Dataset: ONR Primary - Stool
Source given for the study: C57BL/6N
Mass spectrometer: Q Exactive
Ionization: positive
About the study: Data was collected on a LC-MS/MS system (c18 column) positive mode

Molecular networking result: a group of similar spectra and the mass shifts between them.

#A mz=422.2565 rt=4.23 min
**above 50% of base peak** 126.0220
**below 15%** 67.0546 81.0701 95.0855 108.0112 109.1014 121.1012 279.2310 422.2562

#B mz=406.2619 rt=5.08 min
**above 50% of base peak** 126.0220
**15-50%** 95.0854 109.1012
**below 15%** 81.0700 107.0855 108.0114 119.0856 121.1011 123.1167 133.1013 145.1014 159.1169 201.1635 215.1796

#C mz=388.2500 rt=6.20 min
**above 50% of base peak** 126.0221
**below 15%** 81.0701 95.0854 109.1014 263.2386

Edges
A = C +H2O2 (34.0065)
A = B +O (15.9946)

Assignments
C: [M+H]+ of C20H37NO4S. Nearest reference: FA 18:2 amide of taurine; the fit is partial. Double-bond position and branching are not determined. (N-acyl amide)
A: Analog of FA 18:2 amide of taurine; mass difference +34.0055, +H2O2. So [M+H]+ of C20H39NO6S. Most simply two hydroxyls across a double bond, position undetermined. The scaffold is a hypothesis.
B: C20H40NO5S+; most likely C20H39NO5S as [M+H]+. No structure assigned. Likely class: Fatty Acyls.
